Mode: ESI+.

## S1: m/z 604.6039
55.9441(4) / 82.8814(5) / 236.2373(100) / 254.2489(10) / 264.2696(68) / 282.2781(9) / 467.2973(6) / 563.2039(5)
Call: Cer 40:1;O2, C40H79NO3, [M+H-H2O]+; ceramide by its class-specific fragments.
Annotated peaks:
- 282.2781: C18H36NO+
- 264.2696: C18H34N+
- 254.2489: C16H32NO+
- 236.2373: C16H30N+

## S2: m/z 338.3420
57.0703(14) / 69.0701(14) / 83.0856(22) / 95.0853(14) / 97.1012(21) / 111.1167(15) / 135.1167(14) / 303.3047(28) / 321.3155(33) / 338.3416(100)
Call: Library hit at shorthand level: FA 22:1 amide | C22H43NO | [M+H]+. (fatty acid amide).
Annotated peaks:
- 338.3416: C22H44NO+ (precursor)
- 321.3155: C22H41O+ (loss of NH3)
- 303.3047: C22H39+ (loss of H2O + NH3)
- 135.1167: C10H15+
- 111.1167: C8H15+
- 97.1012: C7H13+
- 95.0853: C7H11+
- 83.0856: C6H11+
- 69.0701: C5H9+
- 57.0703: C4H9+

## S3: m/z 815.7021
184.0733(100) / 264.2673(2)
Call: SM 42:1;O2, C47H95N2O6P, [M+H]+; sphingomyelin by its class-specific fragments.
Annotated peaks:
- 184.0733: C5H15NO4P+

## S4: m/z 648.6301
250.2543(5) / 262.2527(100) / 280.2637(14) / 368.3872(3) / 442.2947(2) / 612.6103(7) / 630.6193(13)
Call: Ion C42H82NO3+, likely [M+H]+ of C42H81NO3; structure open. Class: Fatty Acyls.
Annotated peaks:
- 630.6193: C42H80NO2+ (loss of H2O)
- 612.6103: C42H78NO+ (loss of 2 H2O)
- 280.2637: C18H34NO+
- 262.2527: C18H32N+

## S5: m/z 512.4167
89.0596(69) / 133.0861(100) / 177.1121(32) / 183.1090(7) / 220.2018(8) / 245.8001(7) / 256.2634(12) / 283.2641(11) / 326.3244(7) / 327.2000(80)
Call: Ion C26H58NO8+, likely [M+NH4]+ of C26H54O8; structure open. Class: Organooxygen compounds.
Annotated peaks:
- 327.2000: C14H31O8+
- 256.2634: C16H34NO+
- 177.1121: C8H17O4+
- 133.0861: C6H13O3+
- 89.0596: C4H9O2+
Ranked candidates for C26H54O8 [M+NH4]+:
- 0.30 Dodecylheptaglycol, CCCCCCCCCCCCOCCOCCOCCOCCOCCOCCOCCO
- 0.05 CCCCCCCCCCC(C)OCCOCCOCCOCCOCCOCCOCCO (in silico)
- 0.65 not listed

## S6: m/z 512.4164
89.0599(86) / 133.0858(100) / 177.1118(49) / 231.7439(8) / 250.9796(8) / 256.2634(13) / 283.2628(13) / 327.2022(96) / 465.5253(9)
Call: Ion C26H58NO8+, likely [M+NH4]+ of C26H54O8; structure open. Class: Organooxygen compounds.
Annotated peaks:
- 327.2022: C14H31O8+
- 256.2634: C16H34NO+
- 177.1118: C8H17O4+
- 133.0858: C6H13O3+
- 89.0599: C4H9O2+
Ranked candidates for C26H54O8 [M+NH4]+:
- 0.30 Dodecylheptaglycol, CCCCCCCCCCCCOCCOCCOCCOCCOCCOCCOCCO
- 0.05 CCCCCCCCCCC(C)OCCOCCOCCOCCOCCOCCOCCO (in silico)
- 0.65 not listed

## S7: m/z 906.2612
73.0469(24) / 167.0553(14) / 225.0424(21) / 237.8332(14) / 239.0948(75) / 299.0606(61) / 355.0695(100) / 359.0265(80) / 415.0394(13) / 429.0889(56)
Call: Unknown.

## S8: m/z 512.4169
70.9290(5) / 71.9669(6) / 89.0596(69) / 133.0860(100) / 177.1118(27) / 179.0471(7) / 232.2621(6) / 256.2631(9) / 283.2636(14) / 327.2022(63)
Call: Ion C26H58NO8+, likely [M+NH4]+ of C26H54O8; structure open. Class: Organooxygen compounds.
Annotated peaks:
- 327.2022: C14H31O8+
- 256.2631: C16H34NO+
- 177.1118: C8H17O4+
- 133.0860: C6H13O3+
- 89.0596: C4H9O2+
Ranked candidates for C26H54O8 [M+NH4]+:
- 0.30 Dodecylheptaglycol, CCCCCCCCCCCCOCCOCCOCCOCCOCCOCCOCCO
- 0.05 CCCCCCCCCCC(C)OCCOCCOCCOCCOCCOCCOCCO (in silico)
- 0.65 not listed

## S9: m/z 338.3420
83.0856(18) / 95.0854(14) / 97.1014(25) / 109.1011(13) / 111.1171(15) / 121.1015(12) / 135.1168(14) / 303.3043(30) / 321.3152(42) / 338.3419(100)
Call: FA 22:1 amide, C22H43NO, [M+H]+ (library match). (fatty acid amide).
Annotated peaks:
- 338.3419: C22H44NO+ (precursor)
- 321.3152: C22H41O+ (loss of NH3)
- 303.3043: C22H39+ (loss of H2O + NH3)
- 135.1168: C10H15+
- 121.1015: C9H13+
- 111.1171: C8H15+
- 109.1011: C8H13+
- 97.1014: C7H13+
- 95.0854: C7H11+
- 83.0856: C6H11+

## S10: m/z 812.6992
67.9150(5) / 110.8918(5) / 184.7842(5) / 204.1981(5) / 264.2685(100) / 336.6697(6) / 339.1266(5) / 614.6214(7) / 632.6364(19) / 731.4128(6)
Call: HexCer 18:1;O2/24:0, C48H93NO8, [M+H]+; hexosylceramide by its class-specific fragments. Double-bond positions are not determined.
Annotated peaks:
- 632.6364: C42H82NO2+
- 614.6214: C42H80NO+
- 264.2685: C18H34N+

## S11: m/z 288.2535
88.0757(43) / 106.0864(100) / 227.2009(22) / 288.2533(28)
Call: [M+H]+ of C16H33NO3: Lauryl diethanolamide, CCCCCCCCCCCC(=O)N(CCO)CCO, or an isomer much like it. Class: Fatty Acyls.
Annotated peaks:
- 288.2533: C16H34NO3+ (precursor)
- 227.2009: C14H27O2+ (loss of C2H7NO)
- 106.0864: C4H12NO2+
- 88.0757: C4H10NO+
Ranked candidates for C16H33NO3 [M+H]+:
- 0.16 Lauryl diethanolamide, CCCCCCCCCCCC(=O)N(CCO)CCO
- 0.84 not listed

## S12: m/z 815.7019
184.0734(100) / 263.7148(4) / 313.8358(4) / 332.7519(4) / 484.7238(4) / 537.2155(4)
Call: Level 3: SM 42:1;O2 | C47H95N2O6P | [M+H]+. Only the total of carbons and double bonds is known.
Annotated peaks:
- 184.0734: C5H15NO4P+

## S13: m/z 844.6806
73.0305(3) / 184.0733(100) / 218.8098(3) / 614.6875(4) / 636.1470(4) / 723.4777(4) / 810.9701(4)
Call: phosphatidylcholine; PC 40:1; C48H94NO8P; [M+H]+.
Annotated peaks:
- 184.0733: C5H15NO4P+

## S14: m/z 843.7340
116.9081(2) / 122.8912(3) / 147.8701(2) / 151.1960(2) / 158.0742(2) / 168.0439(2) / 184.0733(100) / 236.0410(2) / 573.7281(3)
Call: sphingomyelin; SM 44:1;O2; C49H99N2O6P; [M+H]+.
Annotated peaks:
- 184.0733: C5H15NO4P+

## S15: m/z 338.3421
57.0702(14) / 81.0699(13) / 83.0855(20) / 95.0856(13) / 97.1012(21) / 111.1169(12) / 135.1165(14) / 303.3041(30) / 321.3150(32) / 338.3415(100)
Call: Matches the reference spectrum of FA 22:1 amide: C22H43NO, ion [M+H]+. Compound class: fatty acid amide.
Annotated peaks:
- 338.3415: C22H44NO+ (precursor)
- 321.3150: C22H41O+ (loss of NH3)
- 303.3041: C22H39+ (loss of H2O + NH3)
- 135.1165: C10H15+
- 111.1169: C8H15+
- 97.1012: C7H13+
- 95.0856: C7H11+
- 83.0855: C6H11+
- 81.0699: C6H9+
- 57.0702: C4H9+

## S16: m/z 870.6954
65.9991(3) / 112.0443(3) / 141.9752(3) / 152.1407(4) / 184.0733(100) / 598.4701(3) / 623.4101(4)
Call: [M+H]+ of PC 42:2, C50H96NO8P (rule-based lipid annotation). Sum composition; the individual chains are not resolved.
Annotated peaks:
- 184.0733: C5H15NO4P+

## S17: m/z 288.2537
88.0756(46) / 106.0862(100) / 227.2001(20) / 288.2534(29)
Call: [M+H]+ of C16H33NO3: Lauryl diethanolamide, CCCCCCCCCCCC(=O)N(CCO)CCO, or an isomer much like it. Class: Fatty Acyls.
Annotated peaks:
- 288.2534: C16H34NO3+ (precursor)
- 227.2001: C14H27O2+ (loss of C2H7NO)
- 106.0862: C4H12NO2+
- 88.0756: C4H10NO+
Ranked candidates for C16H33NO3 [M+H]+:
- 0.16 Lauryl diethanolamide, CCCCCCCCCCCC(=O)N(CCO)CCO
- 0.84 not listed

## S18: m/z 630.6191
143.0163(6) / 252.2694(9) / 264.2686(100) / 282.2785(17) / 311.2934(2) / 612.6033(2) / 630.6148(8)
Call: Cer 18:1;O2/24:1, C42H81NO3, [M+H-H2O]+; ceramide by its class-specific fragments.
Annotated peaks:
- 630.6148: C42H80NO2+ (precursor)
- 282.2785: C18H36NO+
- 264.2686: C18H34N+
- 252.2694: C17H34N+

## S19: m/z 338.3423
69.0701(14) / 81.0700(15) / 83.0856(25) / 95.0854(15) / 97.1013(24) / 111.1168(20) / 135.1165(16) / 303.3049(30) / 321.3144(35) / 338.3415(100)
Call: Lipid FA 22:1 amide (C22H43NO, [M+H]+), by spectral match. (fatty acid amide).
Annotated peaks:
- 338.3415: C22H44NO+ (precursor)
- 321.3144: C22H41O+ (loss of NH3)
- 303.3049: C22H39+ (loss of H2O + NH3)
- 135.1165: C10H15+
- 111.1168: C8H15+
- 97.1013: C7H13+
- 95.0854: C7H11+
- 83.0856: C6H11+
- 81.0700: C6H9+
- 69.0701: C5H9+

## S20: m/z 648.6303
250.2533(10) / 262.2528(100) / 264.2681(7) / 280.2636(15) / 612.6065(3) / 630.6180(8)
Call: Ion C42H82NO3+, likely [M+H]+ of C42H81NO3; structure open. Class: Fatty Acyls.
Annotated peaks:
- 630.6180: C42H80NO2+ (loss of H2O)
- 280.2636: C18H34NO+
- 264.2681: C18H34N+
- 262.2528: C18H32N+
- 250.2533: C17H32N+

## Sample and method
Sample origin: Homo sapiens
MS platform: Thermo Q Exactive Orbitrap
Study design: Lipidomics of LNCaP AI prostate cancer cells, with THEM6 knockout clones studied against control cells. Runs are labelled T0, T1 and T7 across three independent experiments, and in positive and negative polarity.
This injection: extract: butanol-methanol (1:1); strain: LNCaP AI; method: positive polarity, reversed-phase C18; material: LNCaP AI cells; chromatography: Reversed phase; Acquity CSH C18 (100 x 2.1mm, 1.7um)
Dataset: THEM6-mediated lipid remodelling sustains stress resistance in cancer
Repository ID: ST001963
